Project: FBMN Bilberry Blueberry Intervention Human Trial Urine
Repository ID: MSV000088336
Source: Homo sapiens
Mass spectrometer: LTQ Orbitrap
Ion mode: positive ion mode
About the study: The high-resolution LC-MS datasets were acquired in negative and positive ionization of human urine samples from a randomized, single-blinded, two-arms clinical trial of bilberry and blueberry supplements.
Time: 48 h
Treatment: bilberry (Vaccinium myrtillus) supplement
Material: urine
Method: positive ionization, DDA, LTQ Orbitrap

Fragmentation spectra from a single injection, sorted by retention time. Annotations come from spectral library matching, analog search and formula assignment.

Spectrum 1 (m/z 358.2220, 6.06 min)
119.085 21 C9H11+
128.019 7
128.029 8
128.054 7
128.083 6
128.093 8
128.105 10
128.116 7
128.155 8
133.101 79 C10H13+
135.117 13 C10H15+
143.020 8
151.111 72 C10H15O+
156.966 6
161.096 44 C11H13O+
169.122 8 C10H17O2+
179.106 100 C11H15O2+
191.232 8
197.117 26 C11H17O3+
253.143 89 C14H21O4+
262.805 9
281.138 81 C15H21O5+ loss of C3H11NO
299.148 55 C15H23O6+ loss of C3H9N
316.270 8
341.370 6
341.422 31
343.256 8
348.915 6
ID: Ion formula C18H32NO6+; adduct and structure open. Confidence 0.99.

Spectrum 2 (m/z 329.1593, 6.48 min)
113.975 4
128.018 6
128.028 6
128.039 10
128.060 10
128.076 5
128.114 10
128.143 6
128.163 6
143.034 11
153.127 20 C10H17O+
191.224 5
191.246 10
191.769 12
199.780 8
231.139 6
250.998 5
252.996 11
262.816 9
265.144 8
269.138 5 C14H21O5+ loss of C2H4O2
283.151 14
283.219 5
293.137 15 C16H21O5+ loss of 2 H2O
307.678 9
311.148 100 C16H23O6+ loss of H2O
311.201 6
316.304 6
ID: Ion formula C16H25O7+; adduct and structure open. Confidence 0.96.

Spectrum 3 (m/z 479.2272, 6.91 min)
159.116 2
199.148 2
227.143 3
239.179 12 C18H23+
257.189 52 C18H25O+
267.174 3
285.184 38 C19H25O2+
303.195 100 C19H27O3+
433.221 16 C24H33O7+ loss of CH2O2
443.205 7 C25H31O7+ loss of 2 H2O
461.217 7 C25H33O8+ loss of H2O
ID: Ion formula C25H35O9+; adduct and structure open. Confidence 0.99.
Structure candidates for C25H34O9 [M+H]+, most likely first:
4-Hadg, CC12CCC3C(CCC4=C(OC5OC(C(=O)O)C(O)C(O)C5O)C(=O)CCC43C)C1CCC2=O: 0.20
something else: 0.80

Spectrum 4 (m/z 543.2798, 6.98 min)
143.037 7
170.974 4
191.140 5
191.162 5
191.181 6
191.201 3
191.215 6
191.242 4
191.773 6
199.783 3
262.824 5
271.205 4 C19H27O+
313.216 8 C21H29O2+
316.132 4
319.661 4
323.776 4
331.226 100 C21H31O3+
341.383 4
343.274 5
348.926 4
349.236 34 C21H33O4+
367.248 4 C21H35O5+
467.168 4
467.232 14
474.929 5
489.246 19 C27H37O8+ loss of 3 H2O
507.257 24 C27H39O9+ loss of 2 H2O
525.270 16
ID: Ion formula C27H43O11+; adduct and structure open. Confidence 0.99.
Structure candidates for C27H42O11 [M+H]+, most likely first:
Cortolone-3-glucuronide, CC12CC(OC3OC(C(=O)O)C(O)C(O)C3O)CCC1CCC1C2C(=O)CC2(C)C1CCC2(O)C(O)CO: 0.28
CC12CCC(OC3OC(C(=O)O)C(O)C(O)C3O)CC1CCC1C2C(=O)CC2(C)C1CCC2(O)C(O)CO: 0.17
something else: 0.55

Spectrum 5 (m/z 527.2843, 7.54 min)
143.031 3
156.976 3
176.911 2
191.186 2
191.204 5
191.246 3
262.811 4
287.953 3
297.220 3
307.670 3
315.230 9 C21H31O2+
316.179 3
333.242 100 C21H33O3+
341.319 3
343.260 3
348.923 2
351.253 97 C21H35O4+
353.197 2
467.218 10
474.927 3
491.265 9
509.274 43 C27H41O9+ loss of H2O
ID: Ion formula C27H43O10+; adduct and structure open. Confidence 0.93.

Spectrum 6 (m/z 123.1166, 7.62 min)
62.993 3
67.054 14 C5H7+ loss of C4H8
68.881 10
68.887 6
68.894 6
68.900 10
68.910 6
68.917 12
68.933 8
68.939 4
68.943 4
68.950 9
68.960 3
68.967 4
68.976 3
68.983 4
70.921 5
81.069 100 C6H9+ loss of C3H6
95.048 5
95.085 27 C7H11+ loss of C2H4
95.948 4
105.881 3
ID: Ion formula C9H15+; adduct and structure open. Confidence 0.97.

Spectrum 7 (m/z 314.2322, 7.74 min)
107.085 2
125.132 3
127.982 2
127.991 2
128.023 3
128.032 2
128.065 3
128.075 2
128.119 2
135.116 12 C10H15+
137.132 3
143.025 3
153.127 73 C10H17O+
156.970 2
171.065 5 C8H11O4+
171.138 4
191.172 2
191.197 2
191.232 4
199.781 2
255.159 100 C14H23O4+ loss of C3H9N
262.805 4
ID: Ion formula C17H32NO4+; adduct and structure open. Class: Fatty Acyls. Confidence 1.00.

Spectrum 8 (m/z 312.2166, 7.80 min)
76.914 2
122.027 4
125.132 2
127.999 4
128.007 4
128.030 3
128.044 4
128.049 4
128.064 2
128.078 2
128.094 4
128.112 3
128.139 2
128.154 3
135.116 19 C10H15+
143.022 4
153.127 30 C10H17O+
164.037 17
168.203 3
171.138 3
173.057 6
191.203 5
191.224 3
191.244 5
221.772 2
229.085 8
255.159 100 C14H23O4+ loss of C3H7N
262.815 6
ID: Ion formula C17H30NO4+; adduct and structure open. Confidence 0.91.

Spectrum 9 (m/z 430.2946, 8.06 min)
128.021 5
128.025 5
128.033 6 C5H6NO3+
128.044 6
128.087 5
128.132 4
143.028 9
156.975 5
190.950 5
190.974 12
190.988 15
191.001 13
191.034 5 C10H7O4+
191.210 6
191.239 9
262.823 6
307.668 4
309.257 76 C23H33+
316.063 4
316.245 6
319.241 11 C24H31+
337.252 34 C24H33O+ loss of C2H7NO3
341.369 6
342.019 5
343.280 6
355.263 100 C24H35O2+ loss of C2H5NO2
360.025 4
412.284 24 C26H38NO3+ loss of H2O
ID: Ion formula C26H40NO4+; adduct and structure open. Confidence 1.00.
Structure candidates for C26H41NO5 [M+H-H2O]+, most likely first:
CC(CCC(=O)NCC(=O)O)C1CCC2C3CCC4CC(O)CCC4(C)C3CC(=O)C12C (in silico): 0.11
something else: 0.89

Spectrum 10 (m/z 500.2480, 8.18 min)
128.030 5
128.039 9
128.049 6
128.064 6
128.074 5
128.080 7
128.100 8
128.128 7
143.029 11
156.976 4
160.860 4
163.075 5 C10H11O2+
173.063 6
191.108 6
191.216 4
191.244 6
262.815 7
271.174 5
289.179 91 C18H25O3+
307.190 100 C18H27O4+
307.672 8
316.121 6
316.286 5
341.382 6
343.269 7
353.193 5
467.226 21
474.906 6
ID: Ion formula C24H38NO10+; adduct and structure open. Confidence 0.95.

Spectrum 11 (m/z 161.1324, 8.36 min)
51.913 6
68.879 4
68.882 6
68.885 7
68.892 7
68.897 6
68.913 6
68.920 5
68.931 5
68.937 4
68.954 4
70.921 4
81.070 7 C6H9+ loss of C6H8
91.054 14 C7H7+ loss of C5H10
93.069 9 C7H9+ loss of C5H8
95.086 6 C7H11+ loss of C5H6
105.070 48 C8H9+ loss of C4H8
119.085 100 C9H11+ loss of C3H6
127.991 4
127.997 5
128.011 6
128.032 6
128.046 4
128.079 5
128.084 5
128.122 4
133.101 80 C10H13+ loss of C2H4
143.027 6
ID: Ion formula C12H17+; adduct and structure open. Confidence 1.00.
Structure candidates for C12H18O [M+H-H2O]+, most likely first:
1-ethenyl-2-methyl-5-prop-1-en-2-ylcyclohex-2-en-1-ol, C=CC1(O)CC(C(=C)C)CC=C1C: 0.26
CC1(C)C2CC=C(C3(O)CC3)C1C2: 0.18
3-(6,6-dimethyl-2-bicyclo[3.1.1]hept-2-enyl)prop-2-en-1-ol, CC1(C)C2CC=C(C=CCO)C1C2: 0.07
2-ethenyl-6-ethylidenebicyclo[2.2.2]octan-2-ol, C=CC1(O)CC2CCC1C(=CC)C2: 0.07
something else: 0.42

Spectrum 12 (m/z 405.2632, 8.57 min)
209.132 25 C16H17+
227.142 2
261.147 2
293.189 3
311.200 2
315.211 18 C24H27+ loss of H10O5
323.237 2
333.221 42 C24H29O+ loss of H8O4
351.231 61 C24H31O2+ loss of 3 H2O
369.242 100 C24H33O3+ loss of 2 H2O
387.252 10 C24H35O4+ loss of H2O
ID: C24H37O5+; most likely C24H36O5 as [M+H]+. No structure assigned. Class: Steroids and steroid derivatives. Confidence 0.88.
Structure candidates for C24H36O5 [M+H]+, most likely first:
12alpha-hydroxy-3,7-diketocholanic acid, CC(CCC(=O)O)C1CCC2C3C(=O)CC4CC(=O)CCC4(C)C3CC(O)C12C: 0.12
3alpha,12alpha-Dihydroxy-6-oxo-5beta-chol-7-en-24-oic Acid, CC(CCC(=O)O)C1CCC2C3=CC(=O)C4CC(O)CCC4(C)C3CC(O)C21C: 0.06
something else: 0.82

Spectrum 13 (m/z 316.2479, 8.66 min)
76.921 5
119.888 5
127.961 5
127.976 5
127.989 6
128.003 4
128.016 8
128.035 9
128.072 5
128.086 7
128.111 6
128.131 8
128.152 4
143.034 7
155.143 17 C10H19O+
156.982 6
168.192 5
173.071 5
191.188 6
191.213 9
191.769 16
199.782 8
228.000 4
257.174 100 C14H25O4+ loss of C3H9N
262.799 10
276.974 5
283.302 5
307.682 7
ID: Ion formula C17H34NO4+; adduct and structure open. Confidence 0.99.

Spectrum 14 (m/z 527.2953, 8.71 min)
237.072 8 C7H13N2O7+
255.210 35 C19H27+
273.221 53 C19H29O+
291.231 37 C19H31O2+
341.424 4
351.263 44 C20H35N2O3+
431.242 91 C25H35O6+ loss of CH8N2O3
449.252 8 C25H37O7+ loss of CH6N2O2
467.205 3
467.262 4 C25H39O8+ loss of CH4N2O
509.284 100 C26H41N2O8+ loss of H2O
ID: Formula only (level 4): ion C26H43N2O9+; adduct uncertain.

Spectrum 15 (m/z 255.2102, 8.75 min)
68.892 16
68.904 15
68.930 12
70.921 12
119.086 14 C9H11+
128.000 17
128.040 15
128.074 14
128.095 12
131.085 17 C10H11+
143.044 16
145.101 44 C11H13+
147.117 20 C11H15+
149.132 12 C11H17+
159.116 63 C12H15+ loss of C7H12
161.132 21 C12H17+ loss of C7H10
171.116 16 C13H15+ loss of C6H12
173.132 65 C13H17+ loss of C6H10
175.148 14 C13H19+ loss of C6H8
185.132 37 C14H17+ loss of C5H10
187.148 20 C14H19+ loss of C5H8
191.203 16
191.243 14
191.781 14
199.148 100 C15H19+ loss of C4H8
213.162 32 C16H21+ loss of C3H6
227.179 24 C17H23+ loss of C2H4
237.148 32
ID: Ion formula C19H27+; adduct and structure open. Possibly formed in the source. Confidence 1.00.

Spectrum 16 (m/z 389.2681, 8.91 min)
128.010 4
128.025 7
128.052 5
128.063 8
128.096 7
128.116 4
128.124 4
128.133 5
128.147 4
143.035 6
156.984 5
191.222 7
191.237 8
191.772 9
199.785 5
243.135 4
262.811 8
283.976 4
307.683 7
316.227 5
316.284 4
335.237 11 C24H31O+ loss of 3 H2O
341.401 4
343.263 9 C23H35O2+ loss of CH2O2
348.937 5
353.247 88 C24H33O2+ loss of 2 H2O
371.257 100 C24H35O3+ loss of H2O
383.818 5
ID: C24H37O4+; most likely C24H36O4 as [M+H]+. No structure assigned. Confidence 0.91.
Structure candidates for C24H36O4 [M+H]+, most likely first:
3,12-Diketocholanic acid, CC(CCC(=O)O)C1CCC2C3CCC4CC(=O)CCC4(C)C3CC(=O)C12C: 0.23
3beta-Hydroxy-11-oxo-5beta-chol-8-en-24-oic Acid, CC(CCC(=O)O)C1CCC2C3=C(C(=O)CC21C)C1(C)CCC(O)CC1CC3: 0.15
3alpha-Hydroxy-15-oxo-5beta-chol-8-en-24-oic Acid, CC(CCC(=O)O)C1CC(=O)C2C3=C(CCC21C)C1(C)CCC(O)CC1CC3: 0.12
7alpha-hydroxy-3-oxochol-4-en-24-oate, CC(CCC(=O)O)C1CCC2C3C(O)CC4=CC(=O)CCC4(C)C3CCC12C: 0.08
3beta-Hydroxy-7-oxochol-5-en-24-oic Acid, CC(CCC(=O)O)C1CCC2C3C(=O)C=C4CC(O)CCC4(C)C3CCC12C: 0.06
something else: 0.36

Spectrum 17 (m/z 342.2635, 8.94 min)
128.039 9
128.052 6
128.083 4
128.090 5
128.119 5
128.135 9
133.836 3
133.983 3
143.037 7
156.983 4
163.148 30 C12H19+
181.158 17 C12H21O+
190.805 3
190.824 4
190.894 5
190.923 6
190.992 34
191.067 5
191.082 4
191.107 4
191.167 4
191.245 4
191.772 6
262.807 7
283.190 100 C16H27O4+ loss of C3H9N
307.685 5
321.312 3
324.289 14
ID: Ion formula C19H36NO4+; adduct and structure open. Class: Fatty Acyls. Confidence 0.93.

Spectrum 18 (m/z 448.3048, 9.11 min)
309.257 40 C23H33+
319.242 5 C24H31+
337.252 20 C24H33O+
355.262 60 C24H35O2+ loss of C2H7NO3
373.273 21 C24H37O3+ loss of C2H5NO2
412.284 15 C26H38NO3+ loss of 2 H2O
430.294 100 C26H40NO4+ loss of H2O
ID: Ion formula C26H42NO5+; adduct and structure open. Class: Steroids and steroid derivatives. Confidence 1.00.

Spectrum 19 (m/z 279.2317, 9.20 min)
68.880 11
68.888 20
68.892 28
68.896 15
68.900 17
68.929 17
68.942 12
68.946 13
68.963 11
95.085 23 C7H11+
109.101 20 C8H13+
121.101 12 C9H13+
123.116 16 C9H15+
128.043 13
128.097 13
128.149 11
137.132 16 C10H17+
143.031 13
147.116 17 C11H15+
161.132 12 C12H17+
173.132 17
187.148 12
199.782 11
209.153 20 C13H21O2+ loss of C5H10
223.169 15 C14H23O2+ loss of C4H8
243.210 54 C18H27+ loss of 2 H2O
261.221 100 C18H29O+ loss of H2O
262.800 12
ID: Ion formula C18H31O2+; adduct and structure open. Confidence 1.00.

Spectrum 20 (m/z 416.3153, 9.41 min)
128.035 4
128.075 4
128.109 4
143.027 6
149.132 4 C11H17+
172.097 4 C8H14NO3+
189.164 5
191.144 4
203.178 5 C15H23+
217.194 4 C16H25+
226.142 5 C12H20NO3+
240.160 6
252.159 9 C14H22NO3+
262.803 4
266.174 9 C15H24NO3+
268.191 5 C15H26NO3+
280.191 7 C16H26NO3+
306.207 6
307.666 4
308.223 4
320.223 5
323.273 88 C24H35+ loss of C2H7NO3
334.237 5 C20H32NO3+ loss of C6H10
341.283 100 C24H37O+ loss of C2H5NO2
341.419 4
343.256 4
370.309 5 C25H40NO+ loss of CH2O2
398.305 10 C26H40NO2+ loss of H2O
ID: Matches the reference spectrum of Glycolithocholic acid. Formula C26H43NO4, ion [M+H-H2O]+, structure CC(CCC(=O)NCC(=O)O)C1CCC2C3CCC4CC(O)CCC4(C)C3CCC12C. Belongs to Lipids and lipid-like molecules > Steroids and steroid derivatives.

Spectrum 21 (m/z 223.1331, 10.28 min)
68.879 10
68.888 18
68.894 14
68.899 13
68.906 10
68.911 13
68.916 12
68.919 9
68.925 9
68.930 12
68.941 9
68.945 13
68.957 9
68.963 11
68.975 8
128.020 15
128.043 8
128.061 10
128.085 12
128.129 9
135.044 48 C8H7O2+ loss of C5H12O
143.031 13
153.054 56 C8H9O3+ loss of C5H10
167.070 100 C9H11O3+ loss of C4H8
191.107 8
191.217 11
191.233 11
199.783 8
ID: Ion formula C13H19O3+; adduct and structure open. Confidence 0.99.

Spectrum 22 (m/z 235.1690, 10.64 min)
68.882 6
68.888 4
68.895 12
68.899 6
68.907 4
68.912 9
68.916 5
68.919 4
68.924 4
68.929 7
68.942 3
68.947 5
68.959 4
68.969 3
68.974 4
68.990 3
69.002 3
76.916 4
128.072 5
128.081 4
128.093 3
128.102 3
128.124 4
128.144 4
143.026 6
173.060 8
179.106 100 C11H15O2+ loss of C4H8
199.781 4
ID: Ion formula C15H23O2+; adduct and structure open. Confidence 0.94.
